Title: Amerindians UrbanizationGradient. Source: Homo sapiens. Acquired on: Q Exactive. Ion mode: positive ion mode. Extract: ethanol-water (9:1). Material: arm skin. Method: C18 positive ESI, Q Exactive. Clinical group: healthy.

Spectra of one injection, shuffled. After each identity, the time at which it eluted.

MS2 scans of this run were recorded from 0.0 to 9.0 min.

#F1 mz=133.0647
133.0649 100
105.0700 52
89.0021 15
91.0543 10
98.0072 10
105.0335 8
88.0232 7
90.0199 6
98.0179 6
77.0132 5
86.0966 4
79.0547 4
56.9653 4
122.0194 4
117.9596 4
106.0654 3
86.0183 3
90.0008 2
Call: Ion formula C9H9O+; adduct and structure open. RT 4.1 min.
Peak assignments: 79.0547 C6H7+ (C3H2O lost) | 91.0543 C7H7+ (C2H2O lost) | 105.0335 C7H5O+ (C2H4 lost) | 105.0700 C8H9+ (CO lost) | 133.0649 precursor

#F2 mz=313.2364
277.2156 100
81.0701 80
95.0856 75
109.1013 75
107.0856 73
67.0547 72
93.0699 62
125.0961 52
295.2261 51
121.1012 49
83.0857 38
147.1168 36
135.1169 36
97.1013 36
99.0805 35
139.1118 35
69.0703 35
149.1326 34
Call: Ion formula C18H33O4+; adduct and structure open. RT 3.8 min.
Peak assignments: 67.0547 C5H7+ | 69.0703 C5H9+ | 81.0701 C6H9+ | 83.0857 C6H11+ | 93.0699 C7H9+ | 95.0856 C7H11+ | 97.1013 C7H13+ | 99.0805 C6H11O+ | 107.0856 C8H11+ | 109.1013 C8H13+ | 135.1169 C10H15+ (C8H18O4 lost) | 139.1118 C9H15O+ (C9H18O3 lost) | 147.1168 C11H15+ (C7H18O4 lost) | 149.1326 C11H17+ (C7H16O4 lost) | 277.2156 C18H29O2+ (2 H2O lost) | 295.2261 C18H31O3+ (H2O lost)

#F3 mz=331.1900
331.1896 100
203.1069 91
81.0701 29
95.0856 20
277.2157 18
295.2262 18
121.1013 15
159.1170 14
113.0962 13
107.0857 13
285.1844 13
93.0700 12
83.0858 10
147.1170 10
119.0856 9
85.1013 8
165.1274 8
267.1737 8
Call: Ion formula C20H27O4+; adduct and structure open. RT 4.0 min.
Peak assignments: 81.0701 C6H9+ | 83.0858 C6H11+ | 85.1013 C6H13+ | 93.0700 C7H9+ | 95.0856 C7H11+ | 107.0857 C8H11+ | 113.0962 C7H13O+ | 119.0856 C9H11+ | 147.1170 C11H15+ (C9H12O4 lost) | 159.1170 C12H15+ (C8H12O4 lost) | 165.1274 C11H17O+ (C9H10O3 lost) | 203.1069 C13H15O2+ (C7H12O2 lost) | 267.1737 C19H23O+ (CH2O2 + H2O lost) | 285.1844 C19H25O2+ (CH2O2 lost) | 331.1896 precursor

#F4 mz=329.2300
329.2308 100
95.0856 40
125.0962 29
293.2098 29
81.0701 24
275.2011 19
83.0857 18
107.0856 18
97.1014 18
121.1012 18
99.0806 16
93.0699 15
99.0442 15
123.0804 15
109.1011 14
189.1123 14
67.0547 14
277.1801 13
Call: Likely formula C18H32O5 ([M+H]+, ion C18H33O5+). RT 4.2 min.
Peak assignments: 67.0547 C5H7+ | 81.0701 C6H9+ | 83.0857 C6H11+ | 93.0699 C7H9+ | 95.0856 C7H11+ | 97.1014 C7H13+ | 99.0442 C5H7O2+ | 99.0806 C6H11O+ | 107.0856 C8H11+ | 109.1011 C8H13+ | 189.1123 C9H17O4+ (C9H16O lost) | 275.2011 C18H27O2+ (3 H2O lost) | 277.1801 C17H25O3+ (CH8O2 lost) | 293.2098 C18H29O3+ (2 H2O lost) | 329.2308 precursor

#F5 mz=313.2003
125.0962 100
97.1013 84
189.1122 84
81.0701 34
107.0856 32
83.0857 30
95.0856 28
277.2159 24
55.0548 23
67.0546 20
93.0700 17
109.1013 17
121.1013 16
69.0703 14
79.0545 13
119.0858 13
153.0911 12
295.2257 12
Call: Tentative composition C17H29O5+. RT 4.4 min.
Peak assignments: 55.0548 C4H7+ | 67.0546 C5H7+ | 69.0703 C5H9+ | 79.0545 C6H7+ | 81.0701 C6H9+ | 83.0857 C6H11+ | 93.0700 C7H9+ | 95.0856 C7H11+ | 97.1013 C7H13+ | 107.0856 C8H11+ | 109.1013 C8H13+ | 119.0858 C9H11+ (C8H18O5 lost) | 153.0911 C9H13O2+ (C8H16O3 lost) | 189.1122 C9H17O4+ (C8H12O lost)

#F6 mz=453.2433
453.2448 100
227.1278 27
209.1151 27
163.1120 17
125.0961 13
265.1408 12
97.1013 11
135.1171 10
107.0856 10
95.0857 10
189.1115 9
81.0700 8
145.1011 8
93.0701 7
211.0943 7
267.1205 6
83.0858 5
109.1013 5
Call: Ion formula C22H38NaO8+; adduct and structure open. Another ion of the same compound would help confirm this. RT 4.3 min.
Peak assignments: 81.0700 C6H9+ | 83.0858 C6H11+ | 93.0701 C7H9+ | 95.0857 C7H11+ | 97.1013 C7H13+ | 107.0856 C8H11+ | 109.1013 C8H13+ | 135.1171 C10H15+ | 145.1011 C11H13+ | 163.1120 C11H15O+ | 189.1115 C9H17O4+ | 209.1151 C10H18NaO3+ | 211.0943 C9H16NaO4+ | 227.1278 C12H19O4+ | 265.1408 C13H22NaO4+ (C9H16O4 lost) | 267.1205 C12H20NaO5+ (C10H18O3 lost) | 453.2448 precursor

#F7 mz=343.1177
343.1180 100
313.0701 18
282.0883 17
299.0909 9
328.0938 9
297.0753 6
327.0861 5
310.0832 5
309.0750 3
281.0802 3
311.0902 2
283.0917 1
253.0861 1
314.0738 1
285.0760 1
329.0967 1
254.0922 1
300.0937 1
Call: [M+H]+ of C19H18O6: Scutellarein tetramethyl ether, COc1ccc(-c2cc(=O)c3c(OC)c(OC)c(OC)cc3o2)cc1, or an isomer much like it. Likely class: Flavonoids. RT 4.4 min.
Peak assignments: 253.0861 C16H13O3+ (C3H6O3 lost) | 281.0802 C17H13O4+ (C2H6O2 lost) | 282.0883 C17H14O4+• | 297.0753 C17H13O5+ (C2H6O lost) | 299.0909 C17H15O5+ (C2H4O lost) | 309.0750 C18H13O5+ (CH6O lost) | 310.0832 C18H14O5+• | 311.0902 C18H15O5+ (CH4O lost) | 313.0701 C17H13O6+ (C2H6 lost) | 327.0861 C18H15O6+ (CH4 lost) | 328.0938 C18H16O6+• | 343.1180 precursor
Possible structures for C19H18O6 [M+H]+ (probability): 40% Scutellarein tetramethyl ether, COc1ccc(-c2cc(=O)c3c(OC)c(OC)c(OC)cc3o2)cc1 | 3% 2-(4-hydroxy-3-methylphenyl)-5,6,7-trimethoxychromen-4-one, COc1cc2oc(-c3ccc(O)c(C)c3)cc(=O)c2c(OC)c1OC | 57% other

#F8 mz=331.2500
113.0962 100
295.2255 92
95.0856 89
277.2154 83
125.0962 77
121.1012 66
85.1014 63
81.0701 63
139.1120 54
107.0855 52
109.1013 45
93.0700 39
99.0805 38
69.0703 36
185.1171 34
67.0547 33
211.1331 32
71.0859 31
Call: Likely formula C18H34O5 ([M+H]+, ion C18H35O5+). RT 4.5 min.
Peak assignments: 67.0547 C5H7+ | 69.0703 C5H9+ | 71.0859 C5H11+ | 81.0701 C6H9+ | 85.1014 C6H13+ | 93.0700 C7H9+ | 95.0856 C7H11+ | 99.0805 C6H11O+ | 107.0855 C8H11+ | 109.1013 C8H13+ | 113.0962 C7H13O+ | 139.1120 C9H15O+ (C9H20O4 lost) | 185.1171 C10H17O3+ (C8H18O2 lost) | 277.2154 C18H29O2+ (3 H2O lost) | 295.2255 C18H31O3+ (2 H2O lost)

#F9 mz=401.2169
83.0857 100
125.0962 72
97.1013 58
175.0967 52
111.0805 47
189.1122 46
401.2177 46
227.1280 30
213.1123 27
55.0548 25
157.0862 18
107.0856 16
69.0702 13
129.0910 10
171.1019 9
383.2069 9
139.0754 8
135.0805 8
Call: Tentative composition C20H33O8+. RT 3.7 min.
Peak assignments: 55.0548 C4H7+ | 69.0702 C5H9+ | 83.0857 C6H11+ | 97.1013 C7H13+ | 107.0856 C8H11+ | 111.0805 C7H11O+ | 129.0910 C7H13O2+ | 135.0805 C9H11O+ | 139.0754 C8H11O2+ | 157.0862 C8H13O3+ | 171.1019 C9H15O3+ | 175.0967 C8H15O4+ | 189.1122 C9H17O4+ | 213.1123 C11H17O4+ (C9H16O4 lost) | 227.1280 C12H19O4+ (C8H14O4 lost) | 383.2069 C20H31O7+ (H2O lost) | 401.2177 precursor

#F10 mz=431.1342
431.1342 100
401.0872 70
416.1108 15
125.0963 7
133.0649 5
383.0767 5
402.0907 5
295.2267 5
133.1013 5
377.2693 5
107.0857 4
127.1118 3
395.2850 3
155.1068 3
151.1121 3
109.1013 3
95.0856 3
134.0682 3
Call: Likely formula C22H22O9 ([M+H]+, ion C22H23O9+). RT 4.2 min.
Peak assignments: 95.0856 C7H11+ | 107.0857 C8H11+ | 109.1013 C8H13+ | 127.1118 C8H15O+ | 133.0649 C9H9O+ | 151.1121 C10H15O+ | 155.1068 C9H15O2+ | 383.0767 C20H15O8+ (C2H8O lost) | 401.0872 C20H17O9+ (C2H6 lost) | 416.1108 C21H20O9+• | 431.1342 precursor

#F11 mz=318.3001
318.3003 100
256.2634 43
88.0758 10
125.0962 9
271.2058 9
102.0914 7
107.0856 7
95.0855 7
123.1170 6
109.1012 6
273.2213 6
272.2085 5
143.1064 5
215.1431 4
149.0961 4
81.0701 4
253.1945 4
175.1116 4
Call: Ion formula C18H40NO3+; adduct and structure open. RT 4.5 min.
Peak assignments: 81.0701 C6H9+ | 95.0855 C7H11+ | 107.0856 C8H11+ | 109.1012 C8H13+ | 123.1170 C9H15+ (C9H25NO3 lost) | 143.1064 C8H15O2+ (C10H25NO lost) | 256.2634 C16H34NO+ (C2H6O2 lost) | 318.3003 precursor

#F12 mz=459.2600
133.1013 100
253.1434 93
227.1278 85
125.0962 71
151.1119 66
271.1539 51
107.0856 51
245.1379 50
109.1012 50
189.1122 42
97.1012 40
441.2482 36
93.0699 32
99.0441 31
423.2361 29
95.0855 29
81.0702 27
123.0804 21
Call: Ion formula C23H39O9+; adduct and structure open. RT 4.3 min.
Peak assignments: 81.0702 C6H9+ | 93.0699 C7H9+ | 95.0855 C7H11+ | 97.1012 C7H13+ | 99.0441 C5H7O2+ | 107.0856 C8H11+ | 109.1012 C8H13+ | 151.1119 C10H15O+ | 189.1122 C9H17O4+ | 227.1278 C12H19O4+ | 245.1379 C12H21O5+ | 253.1434 C14H21O4+ | 271.1539 C14H23O5+ (C9H16O4 lost) | 423.2361 C23H35O7+ (2 H2O lost) | 441.2482 C23H37O8+ (H2O lost)

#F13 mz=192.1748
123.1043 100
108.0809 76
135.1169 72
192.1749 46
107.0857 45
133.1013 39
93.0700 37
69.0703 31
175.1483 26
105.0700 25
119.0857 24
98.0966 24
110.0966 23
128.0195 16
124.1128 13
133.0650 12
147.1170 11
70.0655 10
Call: Ion formula C13H22N+; adduct and structure open. RT 3.6 min.
Peak assignments: 69.0703 C5H9+ (C8H13N lost) | 70.0655 C4H8N+ (C9H14 lost) | 93.0700 C7H9+ (C6H13N lost) | 98.0966 C6H12N+ (C7H10 lost) | 105.0700 C8H9+ (C5H13N lost) | 107.0857 C8H11+ (C5H11N lost) | 108.0809 C7H10N+ (C6H12 lost) | 110.0966 C7H12N+ (C6H10 lost) | 119.0857 C9H11+ (C4H11N lost) | 124.1128 C8H14N+ (C5H8 lost) | 135.1169 C10H15+ (C3H7N lost) | 147.1170 C11H15+ (C2H7N lost) | 175.1483 C13H19+ (NH3 lost) | 192.1749 precursor

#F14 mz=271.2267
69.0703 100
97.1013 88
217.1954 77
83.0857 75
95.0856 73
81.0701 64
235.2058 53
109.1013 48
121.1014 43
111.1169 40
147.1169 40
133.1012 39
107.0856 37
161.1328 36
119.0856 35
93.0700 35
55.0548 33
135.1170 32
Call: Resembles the [M+H]+ spectrum of Nephrosteranic acid (CCCCCCCCCCCC1OC(=O)C(C)C1C(=O)O, m/z 299.2217); the precursor differs by -CO. Ion C16H31O3+, neutral C16H30O3. The link is tentative. RT 4.0 min.
Peak assignments: 55.0548 C4H7+ | 69.0703 C5H9+ | 81.0701 C6H9+ (C10H22O3 lost) | 83.0857 C6H11+ (C10H20O3 lost) | 93.0700 C7H9+ (C9H22O3 lost) | 95.0856 C7H11+ (C9H20O3 lost) | 97.1013 C7H13+ (C9H18O3 lost) | 107.0856 C8H11+ (C8H20O3 lost) | 109.1013 C8H13+ (C8H18O3 lost) | 119.0856 C9H11+ (C7H20O3 lost) | 135.1170 C10H15+ (C6H16O3 lost) | 147.1169 C11H15+ (C5H16O3 lost) | 217.1954 C16H25+ (3 H2O lost) | 235.2058 C16H27O+ (2 H2O lost)

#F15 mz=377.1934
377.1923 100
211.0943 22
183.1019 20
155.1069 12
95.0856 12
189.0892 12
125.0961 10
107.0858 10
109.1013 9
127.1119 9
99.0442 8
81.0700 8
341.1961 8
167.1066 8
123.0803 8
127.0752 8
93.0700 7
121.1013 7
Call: Ion formula C19H30NaO6+; adduct and structure open. Another ion of the same compound would help confirm this. RT 4.3 min.
Peak assignments: 81.0700 C6H9+ | 93.0700 C7H9+ | 95.0856 C7H11+ | 99.0442 C5H7O2+ | 107.0858 C8H11+ | 109.1013 C8H13+ | 127.0752 C7H11O2+ | 127.1119 C8H15O+ | 155.1069 C9H15O2+ | 167.1066 C10H15O2+ | 183.1019 C10H15O3+ (C9H15NaO3 lost) | 189.0892 C10H14NaO2+ (C9H16O4 lost) | 211.0943 C9H16NaO4+ (C10H14O2 lost) | 341.1961 C18H29O6+ (CHNa lost) | 377.1923 precursor

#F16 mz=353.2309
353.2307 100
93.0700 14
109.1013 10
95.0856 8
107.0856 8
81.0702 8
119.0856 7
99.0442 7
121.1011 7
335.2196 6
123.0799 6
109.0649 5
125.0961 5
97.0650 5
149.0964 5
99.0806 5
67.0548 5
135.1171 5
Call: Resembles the [M+H]+ spectrum of 4-acetyloxy-8-(3-oxo-2-pent-2-enylcyclopenten-1-yl)octanoic acid (CCC=CCC1=C(CCCCC(CCC(=O)O)OC(C)=O)CCC1=O, m/z 351.2166); the precursor differs by +H2. Formula C20H32O5, [M+H]+. Treat the relationship as a lead only. RT 4.2 min.
Peak assignments: 67.0548 C5H7+ | 81.0702 C6H9+ | 93.0700 C7H9+ | 95.0856 C7H11+ | 97.0650 C6H9O+ | 99.0806 C6H11O+ | 107.0856 C8H11+ | 109.0649 C7H9O+ | 109.1013 C8H13+ | 119.0856 C9H11+ | 135.1171 C10H15+ | 149.0964 C10H13O+ | 353.2307 precursor

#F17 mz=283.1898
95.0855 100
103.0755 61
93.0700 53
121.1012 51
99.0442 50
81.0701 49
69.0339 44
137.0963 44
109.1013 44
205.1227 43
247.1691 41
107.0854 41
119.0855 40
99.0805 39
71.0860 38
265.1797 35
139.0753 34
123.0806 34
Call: Likely formula C16H26O4 ([M+H]+, ion C16H27O4+). RT 4.0 min.
Peak assignments: 69.0339 C4H5O+ | 71.0860 C5H11+ | 81.0701 C6H9+ | 93.0700 C7H9+ (C9H18O4 lost) | 95.0855 C7H11+ (C9H16O4 lost) | 99.0442 C5H7O2+ (C11H20O2 lost) | 99.0805 C6H11O+ (C10H16O3 lost) | 103.0755 C5H11O2+ (C11H16O2 lost) | 107.0854 C8H11+ (C8H16O4 lost) | 109.1013 C8H13+ (C8H14O4 lost) | 119.0855 C9H11+ (C7H16O4 lost) | 137.0963 C9H13O+ (C7H14O3 lost) | 139.0753 C8H11O2+ (C8H16O2 lost) | 205.1227 C13H17O2+ (C3H10O2 lost) | 247.1691 C16H23O2+ (2 H2O lost) | 265.1797 C16H25O3+ (H2O lost)

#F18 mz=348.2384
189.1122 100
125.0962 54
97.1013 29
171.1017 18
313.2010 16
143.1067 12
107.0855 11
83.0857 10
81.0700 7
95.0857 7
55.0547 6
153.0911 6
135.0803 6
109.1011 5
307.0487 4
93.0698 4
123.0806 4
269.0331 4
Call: Likely formula C17H30O6 ([M+NH4]+, ion C17H34NO6+). RT 4.4 min.
Peak assignments: 55.0547 C4H7+ | 81.0700 C6H9+ | 83.0857 C6H11+ | 93.0698 C7H9+ | 95.0857 C7H11+ | 97.1013 C7H13+ | 107.0855 C8H11+ | 109.1011 C8H13+ | 135.0803 C9H11O+ | 143.1067 C8H15O2+ | 153.0911 C9H13O2+ (C8H21NO4 lost) | 171.1017 C9H15O3+ (C8H19NO3 lost) | 189.1122 C9H17O4+ (C8H17NO2 lost) | 313.2010 C17H29O5+ (H2O + NH3 lost)

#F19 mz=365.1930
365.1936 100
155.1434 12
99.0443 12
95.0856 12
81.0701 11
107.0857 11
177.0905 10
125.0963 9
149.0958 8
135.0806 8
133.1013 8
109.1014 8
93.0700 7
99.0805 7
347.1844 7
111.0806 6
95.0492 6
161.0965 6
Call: Likely formula C18H30O6 ([M+Na]+, ion C18H30NaO6+). Another ion of the same compound would help confirm this. RT 4.0 min.
Peak assignments: 81.0701 C6H9+ | 93.0700 C7H9+ | 95.0492 C6H7O+ | 95.0856 C7H11+ | 99.0443 C5H7O2+ | 99.0805 C6H11O+ | 107.0857 C8H11+ | 109.1014 C8H13+ | 111.0806 C7H11O+ | 135.0806 C9H11O+ | 149.0958 C10H13O+ | 155.1434 C10H19O+ | 161.0965 C11H13O+ | 177.0905 C11H13O2+ (C7H17NaO4 lost) | 347.1844 C18H28NaO5+ (H2O lost) | 365.1936 precursor

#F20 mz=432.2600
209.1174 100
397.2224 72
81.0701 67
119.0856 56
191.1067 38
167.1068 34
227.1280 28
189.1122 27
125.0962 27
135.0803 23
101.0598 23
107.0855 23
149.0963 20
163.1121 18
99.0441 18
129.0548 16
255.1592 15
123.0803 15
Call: Likely formula C21H34O8 ([M+NH4]+, ion C21H38NO8+). RT 3.8 min.
Peak assignments: 81.0701 C6H9+ | 99.0441 C5H7O2+ | 101.0598 C5H9O2+ | 107.0855 C8H11+ | 119.0856 C9H11+ | 129.0548 C6H9O3+ | 135.0803 C9H11O+ | 149.0963 C10H13O+ | 163.1121 C11H15O+ | 167.1068 C10H15O2+ | 189.1122 C9H17O4+ | 191.1067 C12H15O2+ | 209.1174 C12H17O3+ | 227.1280 C12H19O4+ | 255.1592 C14H23O4+ (C7H15NO4 lost) | 397.2224 C21H33O7+ (H2O + NH3 lost)

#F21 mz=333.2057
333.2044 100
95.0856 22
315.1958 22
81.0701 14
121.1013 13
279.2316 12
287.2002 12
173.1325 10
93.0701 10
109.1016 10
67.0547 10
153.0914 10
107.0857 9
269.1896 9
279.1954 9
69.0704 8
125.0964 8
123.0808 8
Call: Ion formula C20H29O4+; adduct and structure open. RT 4.2 min.
Peak assignments: 67.0547 C5H7+ | 69.0704 C5H9+ | 81.0701 C6H9+ | 93.0701 C7H9+ | 95.0856 C7H11+ | 107.0857 C8H11+ | 109.1016 C8H13+ | 153.0914 C9H13O2+ (C11H16O2 lost) | 173.1325 C13H17+ (C7H12O4 lost) | 269.1896 C19H25O+ (CH2O2 + H2O lost) | 279.1954 C17H27O3+ (C3H2O lost) | 287.2002 C19H27O2+ (CH2O2 lost) | 315.1958 C20H27O3+ (H2O lost) | 333.2044 precursor

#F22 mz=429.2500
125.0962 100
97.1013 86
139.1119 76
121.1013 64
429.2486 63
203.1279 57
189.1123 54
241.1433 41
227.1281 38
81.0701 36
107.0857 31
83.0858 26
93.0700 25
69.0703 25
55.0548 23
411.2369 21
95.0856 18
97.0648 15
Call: Ion formula C22H37O8+; adduct and structure open. RT 4.2 min.
Peak assignments: 55.0548 C4H7+ | 69.0703 C5H9+ | 81.0701 C6H9+ | 83.0858 C6H11+ | 93.0700 C7H9+ | 95.0856 C7H11+ | 97.0648 C6H9O+ | 97.1013 C7H13+ | 107.0857 C8H11+ | 139.1119 C9H15O+ | 189.1123 C9H17O4+ | 203.1279 C10H19O4+ | 227.1281 C12H19O4+ | 241.1433 C13H21O4+ (C9H16O4 lost) | 411.2369 C22H35O7+ (H2O lost) | 429.2486 precursor

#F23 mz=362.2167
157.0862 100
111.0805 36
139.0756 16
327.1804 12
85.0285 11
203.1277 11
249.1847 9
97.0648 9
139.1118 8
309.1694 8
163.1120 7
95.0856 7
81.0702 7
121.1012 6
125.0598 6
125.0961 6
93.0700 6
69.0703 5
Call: Likely formula C17H28O7 ([M+NH4]+, ion C17H32NO7+). RT 3.6 min.
Peak assignments: 69.0703 C5H9+ | 81.0702 C6H9+ | 85.0285 C4H5O2+ | 93.0700 C7H9+ | 95.0856 C7H11+ | 97.0648 C6H9O+ | 111.0805 C7H11O+ | 125.0598 C7H9O2+ | 139.0756 C8H11O2+ | 139.1118 C9H15O+ | 157.0862 C8H13O3+ | 163.1120 C11H15O+ (C6H17NO6 lost) | 203.1277 C10H19O4+ (C7H13NO3 lost) | 249.1847 C16H25O2+ (CH7NO5 lost) | 309.1694 C17H25O5+ (2 H2O + NH3 lost) | 327.1804 C17H27O6+ (H2O + NH3 lost)
Possible structures for C17H28O7 [M+NH4]+ (probability): 28% Monic acid A, CC(=CC(=O)O)CC1OCC(CC2OC2C(C)C(C)O)C(O)C1O | 72% other

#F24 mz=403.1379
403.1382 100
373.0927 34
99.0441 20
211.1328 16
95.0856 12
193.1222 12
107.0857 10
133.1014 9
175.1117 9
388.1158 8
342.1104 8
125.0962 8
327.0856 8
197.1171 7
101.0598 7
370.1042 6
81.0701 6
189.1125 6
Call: Tentative composition C21H23O8+. RT 4.0 min.
Peak assignments: 81.0701 C6H9+ | 95.0856 C7H11+ | 99.0441 C5H7O2+ | 101.0598 C5H9O2+ | 107.0857 C8H11+ | 175.1117 C12H15O+ | 189.1125 C9H17O4+ | 193.1222 C12H17O2+ | 197.1171 C11H17O3+ | 327.0856 C18H15O6+ (C3H8O2 lost) | 342.1104 C19H18O6+• | 370.1042 C20H18O7+• | 373.0927 C19H17O8+ (C2H6 lost) | 388.1158 C20H20O8+• | 403.1382 precursor
Possible structures for C21H22O8 [M+H]+ (probability): 10% COc1ccc(OC)c(-c2cc(=O)c3c(OC)c(OC)c(OC)c(OC)c3o2)c1 | 5% Nobiletin, COc1ccc(-c2cc(=O)c3c(OC)c(OC)c(OC)c(OC)c3o2)cc1OC | 3% Hexamethylquercetagetin, COc1ccc(-c2oc3cc(OC)c(OC)c(OC)c3c(=O)c2OC)cc1OC | 82% other

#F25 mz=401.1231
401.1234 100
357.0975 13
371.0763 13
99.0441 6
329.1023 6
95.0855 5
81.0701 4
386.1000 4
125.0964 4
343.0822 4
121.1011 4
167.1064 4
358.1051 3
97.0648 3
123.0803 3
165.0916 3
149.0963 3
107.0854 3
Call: Tentative composition C21H21O8+. RT 3.9 min.
Peak assignments: 81.0701 C6H9+ | 95.0855 C7H11+ | 97.0648 C6H9O+ | 99.0441 C5H7O2+ | 107.0854 C8H11+ | 149.0963 C10H13O+ | 165.0916 C10H13O2+ | 167.1064 C10H15O2+ | 329.1023 C18H17O6+ (C3H4O2 lost) | 343.0822 C18H15O7+ (C3H6O lost) | 357.0975 C19H17O7+ (C2H4O lost) | 358.1051 C19H18O7+• | 371.0763 C19H15O8+ (C2H6 lost) | 386.1000 C20H18O8+• | 401.1234 precursor
